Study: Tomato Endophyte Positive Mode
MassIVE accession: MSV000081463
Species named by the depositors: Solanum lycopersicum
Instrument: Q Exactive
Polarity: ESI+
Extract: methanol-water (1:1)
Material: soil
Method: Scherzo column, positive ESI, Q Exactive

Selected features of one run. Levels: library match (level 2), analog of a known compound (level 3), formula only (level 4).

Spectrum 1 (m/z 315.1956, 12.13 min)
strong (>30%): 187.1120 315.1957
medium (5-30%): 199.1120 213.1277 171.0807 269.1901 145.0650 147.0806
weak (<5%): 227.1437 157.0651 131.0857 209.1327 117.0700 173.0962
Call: Putatively 1,4a-dimethyl-9-oxo-7-propan-2-yl-3,4,10,10a-tetrahydro-2H-phenanthrene-1-carboxylic acid (C20H26O3, [M+H]+): CC(C)c1ccc2c(c1)C(=O)CC1C(C)(C(=O)O)CCCC21C.
Peak formulas, by exact mass: 117.0700: C9H9+; 131.0857: C10H11+; 145.0650: C10H9O+; 147.0806: C10H11O+; 157.0651: C11H9O+; 171.0807: C12H11O+; 173.0962: C12H13O+; 187.1120: C13H15O+; 199.1120: C14H15O+; 209.1327: C16H17+; 213.1277: C15H17O+; 227.1437: C16H19O+ (C4H8O2 lost); 269.1901: C19H25O+ (CH2O2 lost); 315.1957: C20H27O3+ (precursor)

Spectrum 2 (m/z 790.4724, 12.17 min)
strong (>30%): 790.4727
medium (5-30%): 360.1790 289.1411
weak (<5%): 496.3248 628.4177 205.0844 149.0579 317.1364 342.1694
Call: Unknown.

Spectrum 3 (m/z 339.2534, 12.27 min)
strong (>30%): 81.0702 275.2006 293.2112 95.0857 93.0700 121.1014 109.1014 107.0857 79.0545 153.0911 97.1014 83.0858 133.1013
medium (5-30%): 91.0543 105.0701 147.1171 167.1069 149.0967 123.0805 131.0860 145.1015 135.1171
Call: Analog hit: FA 18:2;O3 | [M+H-H2O]+ | delta +28.0313 | +C2H4. Ion formula C20H35O4+. Most simply C2H4 more (chain two carbons longer, or two methyls), position undetermined. The link is tentative.
Peak formulas, by exact mass: 79.0545: C6H7+; 81.0702: C6H9+; 83.0858: C6H11+; 91.0543: C7H7+; 93.0700: C7H9+; 95.0857: C7H11+; 97.1014: C7H13+; 105.0701: C8H9+; 107.0857: C8H11+; 109.1014: C8H13+; 121.1014: C9H13+; 123.0805: C8H11O+; 131.0860: C10H11+; 133.1013: C10H13+; 135.1171: C10H15+; 145.1015: C11H13+; 147.1171: C11H15+; 149.0967: C10H13O+; 275.2006: C18H27O2+ (C2H8O2 lost); 293.2112: C18H29O3+ (C2H6O lost)

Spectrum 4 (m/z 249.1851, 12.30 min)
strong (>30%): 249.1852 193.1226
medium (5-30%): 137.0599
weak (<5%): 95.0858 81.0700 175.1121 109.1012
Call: C16H25O2+; most likely C16H24O2 as [M+H]+. No structure assigned. Confidence 0.96.
Peak formulas, by exact mass: 137.0599: C8H9O2+; 193.1226: C12H17O2+ (C4H8 lost); 249.1852: C16H25O2+ (precursor)
Structure candidates for C16H24O2 [M+H]+, most likely first: 3',5'-Bis(tert-butyl)-4'-hydroxyacetophenone, CC(=O)c1cc(C(C)(C)C)c(O)c(C(C)(C)C)c1: 0.38; none of these: 0.62

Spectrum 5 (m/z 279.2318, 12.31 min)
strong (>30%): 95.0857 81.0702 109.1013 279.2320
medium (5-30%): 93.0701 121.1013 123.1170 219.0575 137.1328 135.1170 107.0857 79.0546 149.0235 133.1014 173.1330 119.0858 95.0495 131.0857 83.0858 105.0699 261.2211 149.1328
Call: Lipid FA 18:3 (C18H30O2, [M+H]+), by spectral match.
Peak formulas, by exact mass: 79.0546: C6H7+; 81.0702: C6H9+; 83.0858: C6H11+; 93.0701: C7H9+; 95.0857: C7H11+; 105.0699: C8H9+; 107.0857: C8H11+; 109.1013: C8H13+; 119.0858: C9H11+; 121.1013: C9H13+; 123.1170: C9H15+; 131.0857: C10H11+; 133.1014: C10H13+; 135.1170: C10H15+; 137.1328: C10H17+; 149.1328: C11H17+; 261.2211: C18H29O+ (H2O lost); 279.2320: C18H31O2+ (precursor)

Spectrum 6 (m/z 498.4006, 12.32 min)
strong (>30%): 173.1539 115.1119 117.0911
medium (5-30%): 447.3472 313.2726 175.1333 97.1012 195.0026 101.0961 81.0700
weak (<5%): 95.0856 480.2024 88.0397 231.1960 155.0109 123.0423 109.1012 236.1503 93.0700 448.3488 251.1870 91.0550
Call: C25H56NO8+; most likely C25H52O8 as [M+NH4]+. No structure assigned. Likely class: Organooxygen compounds. Confidence 0.92.
Peak formulas, by exact mass: 81.0700: C6H9+; 95.0856: C7H11+; 97.1012: C7H13+; 101.0961: C6H13O+; 115.1119: C7H15O+; 117.0911: C6H13O2+; 173.1539: C10H21O2+; 175.1333: C9H19O3+; 231.1960: C13H27O3+
Structure candidates for C25H52O8 [M+NH4]+, most likely first: CCCCOCC(C)OCC(C)OCC(C)OCC(C)OCC(C)OCC(C)OCC(C)O: 0.30; CC(C)COC(C)COC(C)COC(C)COC(C)COC(C)COC(C)COC(C)CO: 0.05; CCCCOC(C)COC(C)COC(C)COC(C)COC(C)COC(C)COC(C)CO: 0.04; none of these: 0.61

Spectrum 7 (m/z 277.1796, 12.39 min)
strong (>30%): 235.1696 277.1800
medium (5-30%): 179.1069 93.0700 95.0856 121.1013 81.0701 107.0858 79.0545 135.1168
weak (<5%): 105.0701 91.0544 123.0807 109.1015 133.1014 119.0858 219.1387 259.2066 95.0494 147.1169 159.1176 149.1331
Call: The ion is C17H25O3+. Confidence 1.00.
Peak formulas, by exact mass: 79.0545: C6H7+; 81.0701: C6H9+; 91.0544: C7H7+; 93.0700: C7H9+; 95.0856: C7H11+; 105.0701: C8H9+; 107.0858: C8H11+; 121.1013: C9H13+; 135.1168: C10H15+; 179.1069: C11H15O2+ (C6H10O lost); 235.1696: C15H23O2+ (C2H2O lost); 277.1800: C17H25O3+ (precursor)

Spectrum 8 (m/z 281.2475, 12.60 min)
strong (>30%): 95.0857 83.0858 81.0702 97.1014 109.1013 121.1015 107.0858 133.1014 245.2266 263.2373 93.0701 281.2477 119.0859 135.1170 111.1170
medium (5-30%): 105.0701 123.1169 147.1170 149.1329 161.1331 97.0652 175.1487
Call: The ion is C18H33O2+. Confidence 1.00.
Peak formulas, by exact mass: 81.0702: C6H9+; 83.0858: C6H11+; 93.0701: C7H9+; 95.0857: C7H11+; 97.0652: C6H9O+; 97.1014: C7H13+; 105.0701: C8H9+; 107.0858: C8H11+; 109.1013: C8H13+; 111.1170: C8H15+; 119.0859: C9H11+; 121.1015: C9H13+; 123.1169: C9H15+; 133.1014: C10H13+; 135.1170: C10H15+; 147.1170: C11H15+; 149.1329: C11H17+; 245.2266: C18H29+ (2 H2O lost); 263.2373: C18H31O+ (H2O lost); 281.2477: C18H33O2+ (precursor)

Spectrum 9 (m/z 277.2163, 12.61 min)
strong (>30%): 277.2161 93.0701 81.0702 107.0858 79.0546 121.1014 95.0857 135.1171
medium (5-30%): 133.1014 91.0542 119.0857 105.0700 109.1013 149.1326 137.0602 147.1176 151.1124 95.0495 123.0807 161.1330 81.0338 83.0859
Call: The ion is C18H29O2+. Confidence 1.00.
Peak formulas, by exact mass: 79.0546: C6H7+; 81.0338: C5H5O+; 81.0702: C6H9+; 83.0859: C6H11+; 91.0542: C7H7+; 93.0701: C7H9+; 95.0495: C6H7O+; 95.0857: C7H11+; 105.0700: C8H9+; 107.0858: C8H11+; 109.1013: C8H13+; 119.0857: C9H11+; 121.1014: C9H13+; 123.0807: C8H11O+; 133.1014: C10H13+; 135.1171: C10H15+; 137.0602: C8H9O2+; 147.1176: C11H15+; 149.1326: C11H17+; 151.1124: C10H15O+; 161.1330: C12H17+; 277.2161: C18H29O2+ (precursor)

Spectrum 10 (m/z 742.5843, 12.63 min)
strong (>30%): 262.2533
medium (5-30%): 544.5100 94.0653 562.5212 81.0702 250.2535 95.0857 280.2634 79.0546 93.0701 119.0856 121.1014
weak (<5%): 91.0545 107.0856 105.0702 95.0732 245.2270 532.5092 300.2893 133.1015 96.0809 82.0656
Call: C42H80NO9+; most likely C42H79NO9 as [M+H]+. No structure assigned. Likely class: Sphingolipids. Confidence 0.99.
Peak formulas, by exact mass: 79.0546: C6H7+; 81.0702: C6H9+; 91.0545: C7H7+; 93.0701: C7H9+; 94.0653: C6H8N+; 95.0857: C7H11+; 105.0702: C8H9+; 107.0856: C8H11+; 119.0856: C9H11+; 121.1014: C9H13+; 245.2270: C18H29+; 250.2535: C17H32N+; 262.2533: C18H32N+; 280.2634: C18H34NO+; 544.5100: C36H66NO2+; 562.5212: C36H68NO3+

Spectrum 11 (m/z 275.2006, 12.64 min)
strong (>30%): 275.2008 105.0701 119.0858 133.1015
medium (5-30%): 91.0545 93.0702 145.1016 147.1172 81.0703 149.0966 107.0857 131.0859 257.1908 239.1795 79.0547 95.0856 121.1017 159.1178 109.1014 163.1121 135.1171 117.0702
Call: The ion is C18H27O2+. Confidence 1.00.
Peak formulas, by exact mass: 79.0547: C6H7+; 81.0703: C6H9+; 91.0545: C7H7+; 93.0702: C7H9+; 95.0856: C7H11+; 105.0701: C8H9+; 107.0857: C8H11+; 109.1014: C8H13+; 117.0702: C9H9+; 119.0858: C9H11+; 121.1017: C9H13+; 131.0859: C10H11+; 133.1015: C10H13+; 135.1171: C10H15+; 145.1016: C11H13+; 147.1172: C11H15+; 149.0966: C10H13O+; 159.1178: C12H15+; 163.1121: C11H15O+; 239.1795: C18H23+ (2 H2O lost); 257.1908: C18H25O+ (H2O lost); 275.2008: C18H27O2+ (precursor)

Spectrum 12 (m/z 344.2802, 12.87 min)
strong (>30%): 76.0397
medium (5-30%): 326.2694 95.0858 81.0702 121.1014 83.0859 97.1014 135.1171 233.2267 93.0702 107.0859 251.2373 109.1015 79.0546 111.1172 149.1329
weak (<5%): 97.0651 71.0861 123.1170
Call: The ion is C19H38NO4+. Confidence 1.00.
Peak formulas, by exact mass: 71.0861: C5H11+; 76.0397: C2H6NO2+; 79.0546: C6H7+; 81.0702: C6H9+; 83.0859: C6H11+; 93.0702: C7H9+; 95.0858: C7H11+; 97.0651: C6H9O+; 97.1014: C7H13+; 107.0859: C8H11+; 109.1015: C8H13+; 111.1172: C8H15+; 121.1014: C9H13+; 135.1171: C10H15+; 149.1329: C11H17+; 233.2267: C17H29+; 251.2373: C17H31O+ (C2H7NO3 lost); 326.2694: C19H36NO3+ (H2O lost)

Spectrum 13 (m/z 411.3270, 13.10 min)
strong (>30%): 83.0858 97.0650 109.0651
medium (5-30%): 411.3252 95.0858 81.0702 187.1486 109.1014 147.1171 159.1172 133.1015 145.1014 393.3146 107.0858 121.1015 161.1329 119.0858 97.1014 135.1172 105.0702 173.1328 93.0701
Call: The ion is C28H43O2+. Confidence 0.99.
Peak formulas, by exact mass: 81.0702: C6H9+; 83.0858: C6H11+; 93.0701: C7H9+; 95.0858: C7H11+; 97.0650: C6H9O+; 97.1014: C7H13+; 105.0702: C8H9+; 107.0858: C8H11+; 109.0651: C7H9O+; 109.1014: C8H13+; 119.0858: C9H11+; 121.1015: C9H13+; 133.1015: C10H13+; 135.1172: C10H15+; 145.1014: C11H13+; 147.1171: C11H15+; 159.1172: C12H15+; 161.1329: C12H17+; 173.1328: C13H17+; 187.1486: C14H19+; 393.3146: C28H41O+ (H2O lost); 411.3252: C28H43O2+ (precursor)

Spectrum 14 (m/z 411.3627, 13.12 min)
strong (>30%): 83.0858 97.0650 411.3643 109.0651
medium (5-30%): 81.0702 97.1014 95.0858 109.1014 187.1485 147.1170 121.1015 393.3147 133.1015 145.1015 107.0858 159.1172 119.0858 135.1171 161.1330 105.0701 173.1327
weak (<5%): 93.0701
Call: C29H47O+; most likely C29H46O as [M+H]+. No structure assigned. Confidence 0.89.
Peak formulas, by exact mass: 81.0702: C6H9+; 83.0858: C6H11+; 93.0701: C7H9+; 95.0858: C7H11+; 97.0650: C6H9O+; 97.1014: C7H13+; 105.0701: C8H9+; 107.0858: C8H11+; 109.0651: C7H9O+; 109.1014: C8H13+; 119.0858: C9H11+; 121.1015: C9H13+; 133.1015: C10H13+; 135.1171: C10H15+; 145.1015: C11H13+; 147.1170: C11H15+; 159.1172: C12H15+; 161.1330: C12H17+; 173.1327: C13H17+; 187.1485: C14H19+; 411.3643: C29H47O+ (precursor)
Structure candidates for C29H46O [M+H]+, most likely first: Stigmasta-4,22-dien-3-one, CCC(C=CC(C)C1CCC2C3CCC4=CC(=O)CCC4(C)C3CCC12C)C(C)C: 0.49; none of these: 0.51

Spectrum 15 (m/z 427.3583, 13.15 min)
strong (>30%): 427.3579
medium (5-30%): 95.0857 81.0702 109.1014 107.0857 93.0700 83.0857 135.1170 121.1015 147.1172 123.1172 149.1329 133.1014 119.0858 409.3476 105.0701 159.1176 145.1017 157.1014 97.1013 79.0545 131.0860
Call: The ion is C29H47O2+. Confidence 0.99.
Peak formulas, by exact mass: 79.0545: C6H7+; 81.0702: C6H9+; 83.0857: C6H11+; 93.0700: C7H9+; 95.0857: C7H11+; 97.1013: C7H13+; 105.0701: C8H9+; 107.0857: C8H11+; 109.1014: C8H13+; 119.0858: C9H11+; 121.1015: C9H13+; 123.1172: C9H15+; 131.0860: C10H11+; 133.1014: C10H13+; 135.1170: C10H15+; 145.1017: C11H13+; 147.1172: C11H15+; 149.1329: C11H17+; 157.1014: C12H13+; 159.1176: C12H15+; 409.3476: C29H45O+ (H2O lost); 427.3579: C29H47O2+ (precursor)

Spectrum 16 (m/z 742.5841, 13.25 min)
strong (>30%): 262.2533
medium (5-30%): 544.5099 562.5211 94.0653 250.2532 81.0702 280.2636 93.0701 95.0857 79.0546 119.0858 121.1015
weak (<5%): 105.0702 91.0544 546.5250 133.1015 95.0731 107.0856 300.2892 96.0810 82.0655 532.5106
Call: C42H80NO9+; most likely C42H79NO9 as [M+H]+. No structure assigned. Confidence 0.99.
Peak formulas, by exact mass: 79.0546: C6H7+; 81.0702: C6H9+; 91.0544: C7H7+; 93.0701: C7H9+; 94.0653: C6H8N+; 95.0857: C7H11+; 96.0810: C6H10N+; 105.0702: C8H9+; 107.0856: C8H11+; 119.0858: C9H11+; 121.1015: C9H13+; 133.1015: C10H13+; 250.2532: C17H32N+; 262.2533: C18H32N+; 280.2636: C18H34NO+; 300.2892: C18H38NO2+; 544.5099: C36H66NO2+; 546.5250: C36H68NO2+; 562.5211: C36H68NO3+

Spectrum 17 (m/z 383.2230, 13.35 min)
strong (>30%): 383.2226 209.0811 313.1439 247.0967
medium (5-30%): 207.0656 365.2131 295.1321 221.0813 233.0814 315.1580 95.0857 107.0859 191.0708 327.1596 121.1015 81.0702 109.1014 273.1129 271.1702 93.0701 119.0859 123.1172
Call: Level 4: C24H31O4+.
Peak formulas, by exact mass: 81.0702: C6H9+; 93.0701: C7H9+; 95.0857: C7H11+; 107.0859: C8H11+; 109.1014: C8H13+; 119.0859: C9H11+; 121.1015: C9H13+; 123.1172: C9H15+; 191.0708: C11H11O3+; 207.0656: C11H11O4+; 209.0811: C11H13O4+; 221.0813: C12H13O4+; 233.0814: C13H13O4+; 247.0967: C14H15O4+; 271.1702: C18H23O2+; 273.1129: C16H17O4+; 295.1321: C19H19O3+ (C5H12O lost); 313.1439: C19H21O4+ (C5H10 lost); 315.1580: C19H23O4+ (C5H8 lost); 327.1596: C20H23O4+ (C4H8 lost); 365.2131: C24H29O3+ (H2O lost); 383.2226: C24H31O4+ (precursor)

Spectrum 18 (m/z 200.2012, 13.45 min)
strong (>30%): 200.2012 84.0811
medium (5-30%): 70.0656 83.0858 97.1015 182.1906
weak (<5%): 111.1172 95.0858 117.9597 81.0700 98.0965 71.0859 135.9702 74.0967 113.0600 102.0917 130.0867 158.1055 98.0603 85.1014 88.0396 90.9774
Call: C12H26NO+; most likely C12H25NO as [M+H]+. No structure assigned. Confidence 0.86.
Peak formulas, by exact mass: 70.0656: C4H8N+; 71.0859: C5H11+; 74.0967: C4H12N+; 81.0700: C6H9+; 83.0858: C6H11+; 84.0811: C5H10N+; 95.0858: C7H11+; 97.1015: C7H13+; 98.0965: C6H12N+; 102.0917: C5H12NO+ (C7H14 lost); 111.1172: C8H15+ (C4H11NO lost); 182.1906: C12H24N+ (H2O lost); 200.2012: C12H26NO+ (precursor)

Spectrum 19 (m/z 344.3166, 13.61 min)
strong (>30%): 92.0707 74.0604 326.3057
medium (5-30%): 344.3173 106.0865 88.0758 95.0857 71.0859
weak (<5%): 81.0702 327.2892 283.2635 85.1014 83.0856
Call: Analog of Thr-C17:0 (CCCCCCCCCCCCCCCCC(=O)NC(C(=O)O)C(C)O); mass difference -27.9949, -CO. Ion C20H42NO3+, neutral C20H41NO3. Treat the relationship as a lead only.
Peak formulas, by exact mass: 74.0604: C3H8NO+; 81.0702: C6H9+; 83.0856: C6H11+; 85.1014: C6H13+; 92.0707: C3H10NO2+; 95.0857: C7H11+; 326.3057: C20H40NO2+ (H2O lost); 344.3173: C20H42NO3+ (precursor)

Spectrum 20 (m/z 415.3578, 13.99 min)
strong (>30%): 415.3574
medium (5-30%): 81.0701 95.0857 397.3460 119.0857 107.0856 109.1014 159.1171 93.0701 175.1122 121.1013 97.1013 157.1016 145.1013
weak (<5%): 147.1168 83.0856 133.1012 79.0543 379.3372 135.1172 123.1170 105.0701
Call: C28H47O2+; most likely C28H46O2 as [M+H]+. No structure assigned. Confidence 0.84.
Peak formulas, by exact mass: 79.0543: C6H7+; 81.0701: C6H9+; 83.0856: C6H11+; 93.0701: C7H9+; 95.0857: C7H11+; 97.1013: C7H13+; 105.0701: C8H9+; 107.0856: C8H11+; 109.1014: C8H13+; 119.0857: C9H11+; 121.1013: C9H13+; 123.1170: C9H15+; 133.1012: C10H13+; 135.1172: C10H15+; 145.1013: C11H13+; 147.1168: C11H15+; 157.1016: C12H13+; 159.1171: C12H15+; 175.1122: C12H15O+; 379.3372: C28H43+ (2 H2O lost); 397.3460: C28H45O+ (H2O lost); 415.3574: C28H47O2+ (precursor)
Structure candidates for C28H46O2 [M+H]+, most likely first: 7-Ketocampesterol, CC(C)C(C)CCC(C)C1CCC2C3C(=O)C=C4CC(O)CCC4(C)C3CCC12C: 0.12; CC(C)C(C)CCC(C)C1CCC2C3C(C=O)=C4CC(O)CCC4(C)C3CCC12C: 0.10; 5a-Campestan-3,6-dion, CC(C)C(C)CCC(C)C1CCC2C3CC(=O)C4CC(=O)CCC4(C)C3CCC12C: 0.04; CCC(CCCC1CCC2C3C(=O)C=C4CC(O)CCC4(C)C3CCC12C)C(C)C: 0.04; CC(CCCC(C)(C)C)C1CCC2C3C(=O)C=C4CC(O)CCC4(C)C3CCC12C: 0.03; none of these: 0.67

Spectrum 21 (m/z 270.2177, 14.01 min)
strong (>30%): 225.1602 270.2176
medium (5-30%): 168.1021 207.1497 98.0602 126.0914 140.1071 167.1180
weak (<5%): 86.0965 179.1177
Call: C14H28N3O2+; most likely C14H27N3O2 as [M+H]+. No structure assigned. Confidence 0.90.
Peak formulas, by exact mass: 98.0602: C5H8NO+; 126.0914: C7H12NO+; 140.1071: C8H14NO+; 167.1180: C9H15N2O+; 168.1021: C9H14NO2+; 207.1497: C12H19N2O+ (C2H9NO lost); 225.1602: C12H21N2O2+ (C2H7N lost); 270.2176: C14H28N3O2+ (precursor)

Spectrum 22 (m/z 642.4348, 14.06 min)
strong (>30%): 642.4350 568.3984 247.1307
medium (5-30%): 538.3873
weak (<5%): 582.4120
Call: Unassigned.

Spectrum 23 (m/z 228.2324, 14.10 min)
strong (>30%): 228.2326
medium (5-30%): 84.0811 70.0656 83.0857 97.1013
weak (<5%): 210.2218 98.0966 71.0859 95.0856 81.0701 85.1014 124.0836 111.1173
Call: C14H30NO+; most likely C14H29NO as [M+H]+. No structure assigned. Confidence 0.97.
Peak formulas, by exact mass: 70.0656: C4H8N+; 71.0859: C5H11+; 81.0701: C6H9+; 83.0857: C6H11+; 84.0811: C5H10N+; 85.1014: C6H13+; 95.0856: C7H11+; 97.1013: C7H13+; 98.0966: C6H12N+; 210.2218: C14H28N+ (H2O lost); 228.2326: C14H30NO+ (precursor)
Structure candidates for C14H29NO [M+H]+, most likely first: N-tetradecylidenehydroxylamine, CCCCCCCCCCCCCC=NO: 0.15; none of these: 0.85

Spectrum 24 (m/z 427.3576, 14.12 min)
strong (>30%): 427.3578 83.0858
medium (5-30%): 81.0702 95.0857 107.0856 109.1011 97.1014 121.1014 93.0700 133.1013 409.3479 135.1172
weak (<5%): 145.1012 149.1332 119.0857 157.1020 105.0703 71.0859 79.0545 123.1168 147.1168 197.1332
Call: C29H47O2+; most likely C29H46O2 as [M+H]+. No structure assigned. Likely class: Steroids and steroid derivatives. Confidence 0.81.
Peak formulas, by exact mass: 71.0859: C5H11+; 79.0545: C6H7+; 81.0702: C6H9+; 83.0858: C6H11+; 93.0700: C7H9+; 95.0857: C7H11+; 97.1014: C7H13+; 105.0703: C8H9+; 107.0856: C8H11+; 109.1011: C8H13+; 119.0857: C9H11+; 121.1014: C9H13+; 123.1168: C9H15+; 133.1013: C10H13+; 135.1172: C10H15+; 145.1012: C11H13+; 147.1168: C11H15+; 149.1332: C11H17+; 157.1020: C12H13+; 197.1332: C15H17+; 409.3479: C29H45O+ (H2O lost); 427.3578: C29H47O2+ (precursor)
Structure candidates for C29H46O2 [M+H]+, most likely first: Stigmast-4-ene-3,6-dione, CCC(CCC(C)C1CCC2C3CC(=O)C4=CC(=O)CCC4(C)C3CCC12C)C(C)C: 0.36; CCC(CCC(C)C1CCC2(C)C1CCC1C2CC(=O)C2=CC(=O)CCC21C)C(C)C: 0.08; none of these: 0.56

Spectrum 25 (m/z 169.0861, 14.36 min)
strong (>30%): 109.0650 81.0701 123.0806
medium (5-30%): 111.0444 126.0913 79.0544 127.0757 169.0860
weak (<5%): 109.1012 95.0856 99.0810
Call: C9H13O3+; most likely C9H12O3 as [M+H]+. No structure assigned. Confidence 0.95.
Peak formulas, by exact mass: 79.0544: C6H7+ (C3H6O3 lost); 81.0701: C6H9+ (C3H4O3 lost); 95.0856: C7H11+ (C2H2O3 lost); 109.0650: C7H9O+ (C2H4O2 lost); 111.0444: C6H7O2+ (C3H6O lost); 123.0806: C8H11O+ (CH2O2 lost); 127.0757: C7H11O2+ (C2H2O lost); 169.0860: C9H13O3+ (precursor)
Structure candidates for C9H12O3 [M+H]+, most likely first: 3-methyl-2-(3-oxobutyl)-2H-furan-5-one, CC(=O)CCC1OC(=O)C=C1C: 0.40; 3,5-dimethyl-5-(2-oxopropyl)furan-2-one, CC(=O)CC1(C)C=C(C)C(=O)O1: 0.10; CC(=O)CCC1=C(C)COC1=O (in silico): 0.05; none of these: 0.45
